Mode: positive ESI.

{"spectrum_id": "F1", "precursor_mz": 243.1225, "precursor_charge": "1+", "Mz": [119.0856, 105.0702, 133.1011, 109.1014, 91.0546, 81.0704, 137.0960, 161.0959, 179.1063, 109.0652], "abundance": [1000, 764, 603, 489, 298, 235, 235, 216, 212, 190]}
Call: C12H19O5+; most likely C12H18O5 as [M+H]+. No structure assigned. CE 27.5.
Fragment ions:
- m/z 81.0704 C6H9+ (C6H10O5 lost)
- m/z 91.0546 C7H7+ (C5H12O5 lost)
- m/z 105.0702 C8H9+ (C4H10O5 lost)
- m/z 109.0652 C7H9O+ (C5H10O4 lost)
- m/z 109.1014 C8H13+ (C4H6O5 lost)
- m/z 119.0856 C9H11+ (C3H8O5 lost)
- m/z 133.1011 C10H13+ (C2H6O5 lost)
- m/z 137.0960 C9H13O+ (C3H6O4 lost)
- m/z 161.0959 C11H13O+ (CH6O4 lost)
- m/z 179.1063 C11H15O2+ (CH2O2 + H2O lost)

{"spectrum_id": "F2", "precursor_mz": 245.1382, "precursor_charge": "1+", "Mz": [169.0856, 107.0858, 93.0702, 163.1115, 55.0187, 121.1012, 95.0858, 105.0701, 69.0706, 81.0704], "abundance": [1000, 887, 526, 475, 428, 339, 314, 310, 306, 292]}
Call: C12H21O5+; most likely C12H20O5 as [M+H]+. No structure assigned. CE 27.5.
Fragment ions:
- m/z 55.0187 C3H3O+ (C9H18O4 lost)
- m/z 69.0706 C5H9+ (C7H12O5 lost)
- m/z 81.0704 C6H9+ (C6H12O5 lost)
- m/z 93.0702 C7H9+ (C5H12O5 lost)
- m/z 95.0858 C7H11+ (C5H10O5 lost)
- m/z 105.0701 C8H9+ (C4H12O5 lost)
- m/z 107.0858 C8H11+ (C4H10O5 lost)
- m/z 121.1012 C9H13+ (C3H8O5 lost)
- m/z 163.1115 C11H15O+ (CH6O4 lost)
- m/z 169.0856 C9H13O3+ (C3H8O2 lost)

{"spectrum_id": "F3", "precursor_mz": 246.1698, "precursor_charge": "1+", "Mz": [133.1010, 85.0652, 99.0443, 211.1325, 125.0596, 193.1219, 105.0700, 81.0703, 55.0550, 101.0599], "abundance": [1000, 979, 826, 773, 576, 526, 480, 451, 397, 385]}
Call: C12H24NO4+; most likely C12H20O4 as [M+NH4]+. No structure assigned. CE 27.5.
Fragment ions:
- m/z 55.0550 C4H7+ (C8H17NO4 lost)
- m/z 81.0703 C6H9+ (C6H15NO4 lost)
- m/z 85.0652 C5H9O+ (C7H15NO3 lost)
- m/z 99.0443 C5H7O2+ (C7H17NO2 lost)
- m/z 101.0599 C5H9O2+ (C7H15NO2 lost)
- m/z 105.0700 C8H9+ (C4H15NO4 lost)
- m/z 125.0596 C7H9O2+ (C5H15NO2 lost)
- m/z 133.1010 C10H13+ (C2H11NO4 lost)
- m/z 193.1219 C12H17O2+ (2 H2O + NH3 lost)
- m/z 211.1325 C12H19O3+ (H2O + NH3 lost)

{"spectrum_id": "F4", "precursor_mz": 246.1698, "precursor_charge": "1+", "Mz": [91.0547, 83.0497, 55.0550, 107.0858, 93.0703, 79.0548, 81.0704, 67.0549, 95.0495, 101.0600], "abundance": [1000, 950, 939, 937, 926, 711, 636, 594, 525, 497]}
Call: C12H24NO4+; most likely C12H20O4 as [M+NH4]+. No structure assigned. CE 27.5.
Fragment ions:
- m/z 55.0550 C4H7+ (C8H17NO4 lost)
- m/z 67.0549 C5H7+ (C7H17NO4 lost)
- m/z 79.0548 C6H7+ (C6H17NO4 lost)
- m/z 81.0704 C6H9+ (C6H15NO4 lost)
- m/z 83.0497 C5H7O+ (C7H17NO3 lost)
- m/z 91.0547 C7H7+ (C5H17NO4 lost)
- m/z 93.0703 C7H9+ (C5H15NO4 lost)
- m/z 95.0495 C6H7O+ (C6H17NO3 lost)
- m/z 101.0600 C5H9O2+ (C7H15NO2 lost)
- m/z 107.0858 C8H11+ (C4H13NO4 lost)

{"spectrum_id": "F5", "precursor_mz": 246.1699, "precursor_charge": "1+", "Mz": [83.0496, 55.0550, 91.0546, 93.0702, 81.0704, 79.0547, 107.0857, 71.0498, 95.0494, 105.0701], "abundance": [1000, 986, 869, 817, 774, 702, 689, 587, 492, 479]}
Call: C12H24NO4+; most likely C12H20O4 as [M+NH4]+. No structure assigned. CE 27.5.
Fragment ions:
- m/z 55.0550 C4H7+ (C8H17NO4 lost)
- m/z 71.0498 C4H7O+ (C8H17NO3 lost)
- m/z 79.0547 C6H7+ (C6H17NO4 lost)
- m/z 81.0704 C6H9+ (C6H15NO4 lost)
- m/z 83.0496 C5H7O+ (C7H17NO3 lost)
- m/z 91.0546 C7H7+ (C5H17NO4 lost)
- m/z 93.0702 C7H9+ (C5H15NO4 lost)
- m/z 95.0494 C6H7O+ (C6H17NO3 lost)
- m/z 105.0701 C8H9+ (C4H15NO4 lost)
- m/z 107.0857 C8H11+ (C4H13NO4 lost)

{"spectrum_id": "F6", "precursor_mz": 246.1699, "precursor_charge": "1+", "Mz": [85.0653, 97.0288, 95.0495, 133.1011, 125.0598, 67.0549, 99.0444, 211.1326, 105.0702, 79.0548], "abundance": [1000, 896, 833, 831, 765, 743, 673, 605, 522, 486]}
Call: C12H24NO4+; most likely C12H20O4 as [M+NH4]+. No structure assigned. CE 27.5.
Fragment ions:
- m/z 67.0549 C5H7+ (C7H17NO4 lost)
- m/z 79.0548 C6H7+ (C6H17NO4 lost)
- m/z 85.0653 C5H9O+ (C7H15NO3 lost)
- m/z 95.0495 C6H7O+ (C6H17NO3 lost)
- m/z 97.0288 C5H5O2+ (C7H19NO2 lost)
- m/z 99.0444 C5H7O2+ (C7H17NO2 lost)
- m/z 105.0702 C8H9+ (C4H15NO4 lost)
- m/z 125.0598 C7H9O2+ (C5H15NO2 lost)
- m/z 133.1011 C10H13+ (C2H11NO4 lost)
- m/z 211.1326 C12H19O3+ (H2O + NH3 lost)

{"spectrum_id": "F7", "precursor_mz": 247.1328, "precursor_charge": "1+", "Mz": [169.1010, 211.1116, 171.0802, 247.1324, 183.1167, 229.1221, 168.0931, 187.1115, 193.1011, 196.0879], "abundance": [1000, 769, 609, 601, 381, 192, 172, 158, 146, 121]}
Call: The ion is C15H19O3+. CE 27.5.
Fragment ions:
- m/z 168.0931 C13H12+•
- m/z 169.1010 C13H13+ (C2H6O3 lost)
- m/z 171.0802 C12H11O+ (C3H8O2 lost)
- m/z 183.1167 C14H15+ (CH2O2 + H2O lost)
- m/z 187.1115 C13H15O+ (C2H4O2 lost)
- m/z 193.1011 C15H13+ (3 H2O lost)
- m/z 196.0879 C14H12O+•
- m/z 211.1116 C15H15O+ (2 H2O lost)
- m/z 229.1221 C15H17O2+ (H2O lost)
- m/z 247.1324 C15H19O3+ precursor

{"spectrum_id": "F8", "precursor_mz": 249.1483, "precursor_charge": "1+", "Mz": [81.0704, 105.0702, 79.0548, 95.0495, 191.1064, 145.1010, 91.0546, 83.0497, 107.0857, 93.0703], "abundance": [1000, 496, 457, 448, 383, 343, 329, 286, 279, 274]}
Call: C15H21O3+; most likely C15H20O3 as [M+H]+. No structure assigned. CE 27.5.
Fragment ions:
- m/z 79.0548 C6H7+ (C9H14O3 lost)
- m/z 81.0704 C6H9+ (C9H12O3 lost)
- m/z 83.0497 C5H7O+ (C10H14O2 lost)
- m/z 91.0546 C7H7+ (C8H14O3 lost)
- m/z 93.0703 C7H9+ (C8H12O3 lost)
- m/z 95.0495 C6H7O+ (C9H14O2 lost)
- m/z 105.0702 C8H9+ (C7H12O3 lost)
- m/z 107.0857 C8H11+ (C7H10O3 lost)
- m/z 145.1010 C11H13+ (C4H8O3 lost)
- m/z 191.1064 C12H15O2+ (C3H6O lost)

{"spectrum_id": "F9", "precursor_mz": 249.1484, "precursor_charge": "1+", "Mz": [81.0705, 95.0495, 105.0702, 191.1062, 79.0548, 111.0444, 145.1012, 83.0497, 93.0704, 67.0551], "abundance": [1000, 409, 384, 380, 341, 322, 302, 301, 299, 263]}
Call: C15H21O3+; most likely C15H20O3 as [M+H]+. No structure assigned. CE 27.5.
Fragment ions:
- m/z 67.0551 C5H7+ (C10H14O3 lost)
- m/z 79.0548 C6H7+ (C9H14O3 lost)
- m/z 81.0705 C6H9+ (C9H12O3 lost)
- m/z 83.0497 C5H7O+ (C10H14O2 lost)
- m/z 93.0704 C7H9+ (C8H12O3 lost)
- m/z 95.0495 C6H7O+ (C9H14O2 lost)
- m/z 105.0702 C8H9+ (C7H12O3 lost)
- m/z 111.0444 C6H7O2+ (C9H14O lost)
- m/z 145.1012 C11H13+ (C4H8O3 lost)
- m/z 191.1062 C12H15O2+ (C3H6O lost)

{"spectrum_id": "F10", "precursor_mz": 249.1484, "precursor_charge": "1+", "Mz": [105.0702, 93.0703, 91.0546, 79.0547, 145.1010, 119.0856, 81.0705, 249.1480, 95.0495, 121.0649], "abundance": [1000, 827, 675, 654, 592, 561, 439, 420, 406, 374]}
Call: The ion is C15H21O3+. CE 27.5.
Fragment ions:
- m/z 79.0547 C6H7+ (C9H14O3 lost)
- m/z 81.0705 C6H9+ (C9H12O3 lost)
- m/z 91.0546 C7H7+ (C8H14O3 lost)
- m/z 93.0703 C7H9+ (C8H12O3 lost)
- m/z 95.0495 C6H7O+ (C9H14O2 lost)
- m/z 105.0702 C8H9+ (C7H12O3 lost)
- m/z 119.0856 C9H11+ (C6H10O3 lost)
- m/z 121.0649 C8H9O+ (C7H12O2 lost)
- m/z 145.1010 C11H13+ (C4H8O3 lost)
- m/z 249.1480 C15H21O3+ precursor

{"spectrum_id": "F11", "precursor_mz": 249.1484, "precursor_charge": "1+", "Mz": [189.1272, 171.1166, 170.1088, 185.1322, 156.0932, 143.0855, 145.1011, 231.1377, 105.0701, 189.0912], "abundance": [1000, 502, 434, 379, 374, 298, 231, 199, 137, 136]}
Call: C15H21O3+; most likely C15H20O3 as [M+H]+. No structure assigned. CE 27.5.
Fragment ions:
- m/z 105.0701 C8H9+ (C7H12O3 lost)
- m/z 143.0855 C11H11+ (C4H10O3 lost)
- m/z 145.1011 C11H13+ (C4H8O3 lost)
- m/z 156.0932 C12H12+•
- m/z 170.1088 C13H14+•
- m/z 171.1166 C13H15+ (C2H6O3 lost)
- m/z 185.1322 C14H17+ (CH2O2 + H2O lost)
- m/z 189.0912 C12H13O2+ (C3H8O lost)
- m/z 189.1272 C13H17O+ (C2H4O2 lost)
- m/z 231.1377 C15H19O2+ (H2O lost)

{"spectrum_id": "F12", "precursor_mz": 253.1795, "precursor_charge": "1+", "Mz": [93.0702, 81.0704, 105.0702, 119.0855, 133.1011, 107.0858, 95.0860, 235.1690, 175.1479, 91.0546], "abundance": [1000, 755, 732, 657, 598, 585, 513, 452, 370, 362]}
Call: C15H25O3+; most likely C15H24O3 as [M+H]+. No structure assigned. CE 27.5.
Fragment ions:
- m/z 81.0704 C6H9+ (C9H16O3 lost)
- m/z 91.0546 C7H7+ (C8H18O3 lost)
- m/z 93.0702 C7H9+ (C8H16O3 lost)
- m/z 95.0860 C7H11+ (C8H14O3 lost)
- m/z 105.0702 C8H9+ (C7H16O3 lost)
- m/z 107.0858 C8H11+ (C7H14O3 lost)
- m/z 119.0855 C9H11+ (C6H14O3 lost)
- m/z 133.1011 C10H13+ (C5H12O3 lost)
- m/z 175.1479 C13H19+ (C2H6O3 lost)
- m/z 235.1690 C15H23O2+ (H2O lost)

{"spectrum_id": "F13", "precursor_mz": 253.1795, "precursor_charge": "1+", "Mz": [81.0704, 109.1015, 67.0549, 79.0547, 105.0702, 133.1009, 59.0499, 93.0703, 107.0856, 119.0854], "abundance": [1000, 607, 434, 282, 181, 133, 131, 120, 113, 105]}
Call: The ion is C15H25O3+. CE 27.5.
Fragment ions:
- m/z 59.0499 C3H7O+ (C12H18O2 lost)
- m/z 67.0549 C5H7+ (C10H18O3 lost)
- m/z 79.0547 C6H7+ (C9H18O3 lost)
- m/z 81.0704 C6H9+ (C9H16O3 lost)
- m/z 93.0703 C7H9+ (C8H16O3 lost)
- m/z 105.0702 C8H9+ (C7H16O3 lost)
- m/z 107.0856 C8H11+ (C7H14O3 lost)
- m/z 109.1015 C8H13+ (C7H12O3 lost)
- m/z 119.0854 C9H11+ (C6H14O3 lost)
- m/z 133.1009 C10H13+ (C5H12O3 lost)

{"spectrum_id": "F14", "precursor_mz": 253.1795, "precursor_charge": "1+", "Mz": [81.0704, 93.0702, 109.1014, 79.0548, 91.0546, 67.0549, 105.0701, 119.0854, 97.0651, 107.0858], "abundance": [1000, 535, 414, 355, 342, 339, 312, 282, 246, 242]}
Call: The ion is C15H25O3+. CE 27.5.
Fragment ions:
- m/z 67.0549 C5H7+ (C10H18O3 lost)
- m/z 79.0548 C6H7+ (C9H18O3 lost)
- m/z 81.0704 C6H9+ (C9H16O3 lost)
- m/z 91.0546 C7H7+ (C8H18O3 lost)
- m/z 93.0702 C7H9+ (C8H16O3 lost)
- m/z 97.0651 C6H9O+ (C9H16O2 lost)
- m/z 105.0701 C8H9+ (C7H16O3 lost)
- m/z 107.0858 C8H11+ (C7H14O3 lost)
- m/z 109.1014 C8H13+ (C7H12O3 lost)
- m/z 119.0854 C9H11+ (C6H14O3 lost)

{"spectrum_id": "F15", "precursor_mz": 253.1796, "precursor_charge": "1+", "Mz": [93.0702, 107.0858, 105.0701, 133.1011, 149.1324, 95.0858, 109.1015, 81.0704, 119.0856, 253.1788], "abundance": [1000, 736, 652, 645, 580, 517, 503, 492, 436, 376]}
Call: C15H25O3+; most likely C15H24O3 as [M+H]+. No structure assigned. CE 27.5.
Fragment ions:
- m/z 81.0704 C6H9+ (C9H16O3 lost)
- m/z 93.0702 C7H9+ (C8H16O3 lost)
- m/z 95.0858 C7H11+ (C8H14O3 lost)
- m/z 105.0701 C8H9+ (C7H16O3 lost)
- m/z 107.0858 C8H11+ (C7H14O3 lost)
- m/z 109.1015 C8H13+ (C7H12O3 lost)
- m/z 119.0856 C9H11+ (C6H14O3 lost)
- m/z 133.1011 C10H13+ (C5H12O3 lost)
- m/z 149.1324 C11H17+ (C4H8O3 lost)
- m/z 253.1788 C15H25O3+ precursor

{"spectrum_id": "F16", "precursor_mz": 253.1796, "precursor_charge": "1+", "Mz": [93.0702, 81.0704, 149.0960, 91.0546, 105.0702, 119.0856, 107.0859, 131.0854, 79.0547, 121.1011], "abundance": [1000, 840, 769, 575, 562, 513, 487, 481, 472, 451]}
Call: C15H25O3+; most likely C15H24O3 as [M+H]+. No structure assigned. CE 27.5.
Fragment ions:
- m/z 79.0547 C6H7+ (C9H18O3 lost)
- m/z 81.0704 C6H9+ (C9H16O3 lost)
- m/z 91.0546 C7H7+ (C8H18O3 lost)
- m/z 93.0702 C7H9+ (C8H16O3 lost)
- m/z 105.0702 C8H9+ (C7H16O3 lost)
- m/z 107.0859 C8H11+ (C7H14O3 lost)
- m/z 119.0856 C9H11+ (C6H14O3 lost)
- m/z 121.1011 C9H13+ (C6H12O3 lost)
- m/z 131.0854 C10H11+ (C5H14O3 lost)
- m/z 149.0960 C10H13O+ (C5H12O2 lost)

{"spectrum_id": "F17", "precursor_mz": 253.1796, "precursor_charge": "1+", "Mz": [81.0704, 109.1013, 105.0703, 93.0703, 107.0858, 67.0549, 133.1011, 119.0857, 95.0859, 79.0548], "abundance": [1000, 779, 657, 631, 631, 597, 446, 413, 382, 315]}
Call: C15H25O3+; most likely C15H24O3 as [M+H]+. No structure assigned. CE 27.5.
Fragment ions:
- m/z 67.0549 C5H7+ (C10H18O3 lost)
- m/z 79.0548 C6H7+ (C9H18O3 lost)
- m/z 81.0704 C6H9+ (C9H16O3 lost)
- m/z 93.0703 C7H9+ (C8H16O3 lost)
- m/z 95.0859 C7H11+ (C8H14O3 lost)
- m/z 105.0703 C8H9+ (C7H16O3 lost)
- m/z 107.0858 C8H11+ (C7H14O3 lost)
- m/z 109.1013 C8H13+ (C7H12O3 lost)
- m/z 119.0857 C9H11+ (C6H14O3 lost)
- m/z 133.1011 C10H13+ (C5H12O3 lost)

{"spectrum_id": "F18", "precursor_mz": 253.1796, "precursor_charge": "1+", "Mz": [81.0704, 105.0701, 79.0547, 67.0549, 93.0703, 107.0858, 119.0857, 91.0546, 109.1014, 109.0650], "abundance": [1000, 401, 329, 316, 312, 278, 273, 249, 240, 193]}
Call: The ion is C15H25O3+. CE 27.5.
Fragment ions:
- m/z 67.0549 C5H7+ (C10H18O3 lost)
- m/z 79.0547 C6H7+ (C9H18O3 lost)
- m/z 81.0704 C6H9+ (C9H16O3 lost)
- m/z 91.0546 C7H7+ (C8H18O3 lost)
- m/z 93.0703 C7H9+ (C8H16O3 lost)
- m/z 105.0701 C8H9+ (C7H16O3 lost)
- m/z 107.0858 C8H11+ (C7H14O3 lost)
- m/z 109.0650 C7H9O+ (C8H16O2 lost)
- m/z 109.1014 C8H13+ (C7H12O3 lost)
- m/z 119.0857 C9H11+ (C6H14O3 lost)

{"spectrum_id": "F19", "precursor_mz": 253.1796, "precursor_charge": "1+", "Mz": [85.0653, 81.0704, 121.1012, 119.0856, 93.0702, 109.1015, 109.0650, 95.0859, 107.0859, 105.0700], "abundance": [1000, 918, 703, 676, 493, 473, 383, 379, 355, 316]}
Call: C15H25O3+; most likely C15H24O3 as [M+H]+. No structure assigned. CE 27.5.
Ranked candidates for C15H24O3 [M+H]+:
- 0.15 tricinonoic acid, C=C(C=CC(CCC(C)=O)C(C)C)CCC(=O)O
- 0.08 7-methylidene-10-oxo-4-propan-2-ylundec-5-enoic acid, C=C(C=CC(CCC(=O)O)C(C)C)CCC(C)=O
- 0.77 something else
Fragment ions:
- m/z 81.0704 C6H9+ (C9H16O3 lost)
- m/z 85.0653 C5H9O+ (C10H16O2 lost)
- m/z 93.0702 C7H9+ (C8H16O3 lost)
- m/z 95.0859 C7H11+ (C8H14O3 lost)
- m/z 105.0700 C8H9+ (C7H16O3 lost)
- m/z 107.0859 C8H11+ (C7H14O3 lost)
- m/z 109.0650 C7H9O+ (C8H16O2 lost)
- m/z 109.1015 C8H13+ (C7H12O3 lost)
- m/z 119.0856 C9H11+ (C6H14O3 lost)
- m/z 121.1012 C9H13+ (C6H12O3 lost)

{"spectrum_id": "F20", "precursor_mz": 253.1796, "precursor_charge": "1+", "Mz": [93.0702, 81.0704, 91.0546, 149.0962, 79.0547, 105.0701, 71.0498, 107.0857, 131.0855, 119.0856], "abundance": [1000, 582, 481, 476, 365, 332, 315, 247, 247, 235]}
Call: C15H25O3+; most likely C15H24O3 as [M+H]+. No structure assigned. CE 27.5.
Fragment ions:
- m/z 71.0498 C4H7O+ (C11H18O2 lost)
- m/z 79.0547 C6H7+ (C9H18O3 lost)
- m/z 81.0704 C6H9+ (C9H16O3 lost)
- m/z 91.0546 C7H7+ (C8H18O3 lost)
- m/z 93.0702 C7H9+ (C8H16O3 lost)
- m/z 105.0701 C8H9+ (C7H16O3 lost)
- m/z 107.0857 C8H11+ (C7H14O3 lost)
- m/z 119.0856 C9H11+ (C6H14O3 lost)
- m/z 131.0855 C10H11+ (C5H14O3 lost)
- m/z 149.0962 C10H13O+ (C5H12O2 lost)

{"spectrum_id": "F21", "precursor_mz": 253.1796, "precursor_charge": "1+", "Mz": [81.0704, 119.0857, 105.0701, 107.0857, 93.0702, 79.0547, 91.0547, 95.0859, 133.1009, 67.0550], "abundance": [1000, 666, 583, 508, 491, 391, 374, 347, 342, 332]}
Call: C15H25O3+; most likely C15H24O3 as [M+H]+. No structure assigned. CE 27.5.
Fragment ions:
- m/z 67.0550 C5H7+ (C10H18O3 lost)
- m/z 79.0547 C6H7+ (C9H18O3 lost)
- m/z 81.0704 C6H9+ (C9H16O3 lost)
- m/z 91.0547 C7H7+ (C8H18O3 lost)
- m/z 93.0702 C7H9+ (C8H16O3 lost)
- m/z 95.0859 C7H11+ (C8H14O3 lost)
- m/z 105.0701 C8H9+ (C7H16O3 lost)
- m/z 107.0857 C8H11+ (C7H14O3 lost)
- m/z 119.0857 C9H11+ (C6H14O3 lost)
- m/z 133.1009 C10H13+ (C5H12O3 lost)

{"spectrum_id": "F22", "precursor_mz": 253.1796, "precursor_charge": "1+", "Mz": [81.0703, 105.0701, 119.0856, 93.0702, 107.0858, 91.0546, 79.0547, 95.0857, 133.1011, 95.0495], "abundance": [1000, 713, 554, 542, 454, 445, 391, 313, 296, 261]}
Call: C15H25O3+; most likely C15H24O3 as [M+H]+. No structure assigned. CE 27.5.
Fragment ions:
- m/z 79.0547 C6H7+ (C9H18O3 lost)
- m/z 81.0703 C6H9+ (C9H16O3 lost)
- m/z 91.0546 C7H7+ (C8H18O3 lost)
- m/z 93.0702 C7H9+ (C8H16O3 lost)
- m/z 95.0495 C6H7O+ (C9H18O2 lost)
- m/z 95.0857 C7H11+ (C8H14O3 lost)
- m/z 105.0701 C8H9+ (C7H16O3 lost)
- m/z 107.0858 C8H11+ (C7H14O3 lost)
- m/z 119.0856 C9H11+ (C6H14O3 lost)
- m/z 133.1011 C10H13+ (C5H12O3 lost)

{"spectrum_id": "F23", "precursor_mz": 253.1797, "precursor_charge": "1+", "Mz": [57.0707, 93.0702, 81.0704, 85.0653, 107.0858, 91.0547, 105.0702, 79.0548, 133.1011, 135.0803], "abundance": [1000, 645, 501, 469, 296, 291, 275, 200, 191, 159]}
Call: The ion is C15H25O3+. CE 27.5.
Fragment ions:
- m/z 57.0707 C4H9+ (C11H16O3 lost)
- m/z 79.0548 C6H7+ (C9H18O3 lost)
- m/z 81.0704 C6H9+ (C9H16O3 lost)
- m/z 85.0653 C5H9O+ (C10H16O2 lost)
- m/z 91.0547 C7H7+ (C8H18O3 lost)
- m/z 93.0702 C7H9+ (C8H16O3 lost)
- m/z 105.0702 C8H9+ (C7H16O3 lost)
- m/z 107.0858 C8H11+ (C7H14O3 lost)
- m/z 133.1011 C10H13+ (C5H12O3 lost)
- m/z 135.0803 C9H11O+ (C6H14O2 lost)

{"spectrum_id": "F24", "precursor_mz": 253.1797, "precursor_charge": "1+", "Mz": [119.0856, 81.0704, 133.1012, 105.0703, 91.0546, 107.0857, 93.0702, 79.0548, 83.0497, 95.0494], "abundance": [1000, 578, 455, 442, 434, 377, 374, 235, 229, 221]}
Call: C15H25O3+; most likely C15H24O3 as [M+H]+. No structure assigned. CE 27.5.
Fragment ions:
- m/z 79.0548 C6H7+ (C9H18O3 lost)
- m/z 81.0704 C6H9+ (C9H16O3 lost)
- m/z 83.0497 C5H7O+ (C10H18O2 lost)
- m/z 91.0546 C7H7+ (C8H18O3 lost)
- m/z 93.0702 C7H9+ (C8H16O3 lost)
- m/z 95.0494 C6H7O+ (C9H18O2 lost)
- m/z 105.0703 C8H9+ (C7H16O3 lost)
- m/z 107.0857 C8H11+ (C7H14O3 lost)
- m/z 119.0856 C9H11+ (C6H14O3 lost)
- m/z 133.1012 C10H13+ (C5H12O3 lost)

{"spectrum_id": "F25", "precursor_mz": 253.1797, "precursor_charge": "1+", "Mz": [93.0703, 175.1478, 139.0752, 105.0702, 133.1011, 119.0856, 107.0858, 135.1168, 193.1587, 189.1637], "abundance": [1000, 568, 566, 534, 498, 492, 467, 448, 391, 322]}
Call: C15H25O3+; most likely C15H24O3 as [M+H]+. No structure assigned. CE 27.5.
Fragment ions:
- m/z 93.0703 C7H9+ (C8H16O3 lost)
- m/z 105.0702 C8H9+ (C7H16O3 lost)
- m/z 107.0858 C8H11+ (C7H14O3 lost)
- m/z 119.0856 C9H11+ (C6H14O3 lost)
- m/z 133.1011 C10H13+ (C5H12O3 lost)
- m/z 135.1168 C10H15+ (C5H10O3 lost)
- m/z 139.0752 C8H11O2+ (C7H14O lost)
- m/z 175.1478 C13H19+ (C2H6O3 lost)
- m/z 189.1637 C14H21+ (CH2O2 + H2O lost)
- m/z 193.1587 C13H21O+ (C2H4O2 lost)

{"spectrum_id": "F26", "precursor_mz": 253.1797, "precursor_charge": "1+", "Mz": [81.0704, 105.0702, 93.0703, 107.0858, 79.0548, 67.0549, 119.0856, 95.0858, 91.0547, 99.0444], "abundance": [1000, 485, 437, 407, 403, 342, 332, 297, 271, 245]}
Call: C15H25O3+; most likely C15H24O3 as [M+H]+. No structure assigned. CE 27.5.
Fragment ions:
- m/z 67.0549 C5H7+ (C10H18O3 lost)
- m/z 79.0548 C6H7+ (C9H18O3 lost)
- m/z 81.0704 C6H9+ (C9H16O3 lost)
- m/z 91.0547 C7H7+ (C8H18O3 lost)
- m/z 93.0703 C7H9+ (C8H16O3 lost)
- m/z 95.0858 C7H11+ (C8H14O3 lost)
- m/z 99.0444 C5H7O2+ (C10H18O lost)
- m/z 105.0702 C8H9+ (C7H16O3 lost)
- m/z 107.0858 C8H11+ (C7H14O3 lost)
- m/z 119.0856 C9H11+ (C6H14O3 lost)

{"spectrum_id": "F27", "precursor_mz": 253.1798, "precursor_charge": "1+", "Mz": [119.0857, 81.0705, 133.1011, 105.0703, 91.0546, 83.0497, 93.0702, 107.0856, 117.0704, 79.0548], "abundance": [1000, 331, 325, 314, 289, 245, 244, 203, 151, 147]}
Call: C15H25O3+; most likely C15H24O3 as [M+H]+. No structure assigned. CE 27.5.
Fragment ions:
- m/z 79.0548 C6H7+ (C9H18O3 lost)
- m/z 81.0705 C6H9+ (C9H16O3 lost)
- m/z 83.0497 C5H7O+ (C10H18O2 lost)
- m/z 91.0546 C7H7+ (C8H18O3 lost)
- m/z 93.0702 C7H9+ (C8H16O3 lost)
- m/z 105.0703 C8H9+ (C7H16O3 lost)
- m/z 107.0856 C8H11+ (C7H14O3 lost)
- m/z 117.0704 C9H9+ (C6H16O3 lost)
- m/z 119.0857 C9H11+ (C6H14O3 lost)
- m/z 133.1011 C10H13+ (C5H12O3 lost)

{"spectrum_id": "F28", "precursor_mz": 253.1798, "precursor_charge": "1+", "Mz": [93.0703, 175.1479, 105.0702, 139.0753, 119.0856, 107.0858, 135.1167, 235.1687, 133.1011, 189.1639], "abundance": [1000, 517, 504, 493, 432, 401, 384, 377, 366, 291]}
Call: C15H25O3+; most likely C15H24O3 as [M+H]+. No structure assigned. CE 27.5.
Fragment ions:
- m/z 93.0703 C7H9+ (C8H16O3 lost)
- m/z 105.0702 C8H9+ (C7H16O3 lost)
- m/z 107.0858 C8H11+ (C7H14O3 lost)
- m/z 119.0856 C9H11+ (C6H14O3 lost)
- m/z 133.1011 C10H13+ (C5H12O3 lost)
- m/z 135.1167 C10H15+ (C5H10O3 lost)
- m/z 139.0753 C8H11O2+ (C7H14O lost)
- m/z 175.1479 C13H19+ (C2H6O3 lost)
- m/z 189.1639 C14H21+ (CH2O2 + H2O lost)
- m/z 235.1687 C15H23O2+ (H2O lost)

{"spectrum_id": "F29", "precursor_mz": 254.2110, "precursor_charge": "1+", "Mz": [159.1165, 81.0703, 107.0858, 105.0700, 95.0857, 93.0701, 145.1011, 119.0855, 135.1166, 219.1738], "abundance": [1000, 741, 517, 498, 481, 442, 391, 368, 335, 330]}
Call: C15H28NO2+; most likely C15H24O2 as [M+NH4]+. No structure assigned. CE 27.5.
Fragment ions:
- m/z 81.0703 C6H9+ (C9H19NO2 lost)
- m/z 93.0701 C7H9+ (C8H19NO2 lost)
- m/z 95.0857 C7H11+ (C8H17NO2 lost)
- m/z 105.0700 C8H9+ (C7H19NO2 lost)
- m/z 107.0858 C8H11+ (C7H17NO2 lost)
- m/z 119.0855 C9H11+ (C6H17NO2 lost)
- m/z 135.1166 C10H15+ (C5H13NO2 lost)
- m/z 159.1165 C12H15+ (C3H13NO2 lost)
- m/z 219.1738 C15H23O+ (H2O + NH3 lost)

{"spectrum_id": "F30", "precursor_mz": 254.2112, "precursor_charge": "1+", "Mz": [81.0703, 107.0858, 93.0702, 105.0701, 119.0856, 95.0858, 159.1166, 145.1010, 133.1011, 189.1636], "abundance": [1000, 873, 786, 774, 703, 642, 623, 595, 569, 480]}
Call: The ion is C15H28NO2+. CE 27.5.
Fragment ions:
- m/z 81.0703 C6H9+ (C9H19NO2 lost)
- m/z 93.0702 C7H9+ (C8H19NO2 lost)
- m/z 95.0858 C7H11+ (C8H17NO2 lost)
- m/z 105.0701 C8H9+ (C7H19NO2 lost)
- m/z 107.0858 C8H11+ (C7H17NO2 lost)
- m/z 119.0856 C9H11+ (C6H17NO2 lost)
- m/z 133.1011 C10H13+ (C5H15NO2 lost)
- m/z 159.1166 C12H15+ (C3H13NO2 lost)
- m/z 189.1636 C14H21+ (CH7NO2 lost)

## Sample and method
Species named by the depositors: Illicium henryi
Instrument: Q Exactive
Data set: Reference metabolome of Illicium henryi, several tissues, redundant spectra removed
